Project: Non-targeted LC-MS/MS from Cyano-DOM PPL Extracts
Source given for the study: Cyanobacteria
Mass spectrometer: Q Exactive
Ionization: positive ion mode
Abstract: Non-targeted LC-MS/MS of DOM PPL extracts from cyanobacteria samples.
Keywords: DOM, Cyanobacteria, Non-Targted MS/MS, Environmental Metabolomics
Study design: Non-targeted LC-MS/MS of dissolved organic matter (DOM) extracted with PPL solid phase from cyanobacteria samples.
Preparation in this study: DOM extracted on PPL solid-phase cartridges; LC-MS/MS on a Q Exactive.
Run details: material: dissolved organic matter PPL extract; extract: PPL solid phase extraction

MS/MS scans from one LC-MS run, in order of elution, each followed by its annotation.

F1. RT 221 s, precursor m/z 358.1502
(74.096 25); (249.112 22) C14H17O4+; (259.097 25) C15H15O4+; (259.133 20); (277.107 49) C15H17O5+;
(277.143 26); (287.128 19); (295.118 45) C15H19O6+; (305.102 48) C16H17O6+; (305.139 46);
(323.113 100) C16H19O7+; (323.150 62); (341.123 59) C16H21O8+; (341.160 22)
The ion is C16H24NO8+.

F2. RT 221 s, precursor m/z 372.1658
(74.096 20); (231.102 16) C14H15O3+; (245.117 17) C15H17O3+; (273.112 27) C16H17O4+; (277.107 15) C15H17O5+;
(291.123 52) C16H19O5+; (301.108 17) C17H17O5+; (309.134 34) C16H21O6+; (319.118 53) C17H19O6+; (319.155 26);
(337.092 18); (337.129 100) C17H21O7+; (337.165 28); (355.139 48) C17H23O8+
C17H26NO8+; most likely C17H22O8 as [M+NH4]+. No structure assigned.

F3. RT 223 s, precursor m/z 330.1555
(203.107 20) C13H15O2+; (207.102 15) C12H15O3+; (221.118 18) C13H17O3+; (231.102 21) C14H15O3+; (235.097 14) C13H15O4+;
(249.113 54) C14H17O4+; (253.107 13) C13H17O5+; (267.123 43) C14H19O5+; (277.108 47) C15H17O5+; (277.144 19);
(295.118 100) C15H19O6+; (295.154 36); (313.129 58) C15H21O7+; (330.154 15) C15H24NO7+ (precursor)
C15H24NO7+; most likely C15H20O7 as [M+NH4]+. No structure assigned.

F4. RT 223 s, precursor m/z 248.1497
(97.065 18) C6H9O+; (111.044 38) C6H7O2+; (111.081 27) C7H11O+; (113.060 25) C6H9O2+; (123.081 22) C8H11O+;
(125.096 42) C8H13O+; (167.107 61) C10H15O2+; (171.065 66) C8H11O4+; (177.090 18) C11H13O2+; (183.101 25) C10H15O3+;
(185.117 100) C10H17O3+; (195.102 25) C11H15O3+; (213.112 46) C11H17O4+; (230.082 24)
C11H22NO5+; most likely C11H18O5 as [M+NH4]+. No structure assigned.

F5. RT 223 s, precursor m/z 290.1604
(101.060 25) C5H9O2+; (109.065 16) C7H9O+; (111.044 18) C6H7O2+; (123.081 18) C8H11O+; (127.075 37) C7H11O2+;
(139.112 16) C9H15O+; (167.107 30) C10H15O2+; (169.086 100) C9H13O3+; (191.107 19) C12H15O2+; (209.117 21) C12H17O3+;
(227.128 45) C12H19O4+; (237.112 46) C13H17O4+; (255.123 56) C13H19O5+; (273.134 36) C13H21O6+
The ion is C13H24NO6+.

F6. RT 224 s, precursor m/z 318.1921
(97.065 17) C6H9O+; (99.044 51) C5H7O2+; (109.065 17) C7H9O+; (139.075 100) C8H11O2+; (169.086 46) C9H13O3+;
(186.113 14) C9H16NO3+; (195.101 14); (237.113 29) C13H17O4+; (255.123 23) C13H19O5+; (265.108 28);
(265.144 30) C15H21O4+; (283.118 51); (283.154 36) C15H23O5+; (301.128 20)
C15H28NO6+; most likely C15H24O6 as [M+NH4]+. No structure assigned.

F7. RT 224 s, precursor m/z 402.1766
(74.097 25); (87.044 30) C4H7O2+; (89.060 32) C4H9O2+; (130.159 83); (275.128 27) C16H19O4+;
(303.123 47) C17H19O5+; (321.134 51) C17H21O6+; (331.118 31) C18H19O6+; (339.145 33) C17H23O7+; (349.129 77) C18H21O7+;
(349.166 38); (367.139 100) C18H23O8+; (367.177 31); (385.151 31) C18H25O9+
The ion is C18H28NO9+.

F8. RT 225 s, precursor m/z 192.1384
(58.065 14) C3H8N+; (105.070 11) C8H9+; (133.065 51) C9H9O+; (192.138 100) C12H18NO+ (precursor)
The ion is C12H18NO+.
Possible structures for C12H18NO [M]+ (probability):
  0.30 (4-acetylphenyl)methyl-trimethylazanium, CC(=O)c1ccc(C[N+](C)(C)C)cc1
  0.70 something else
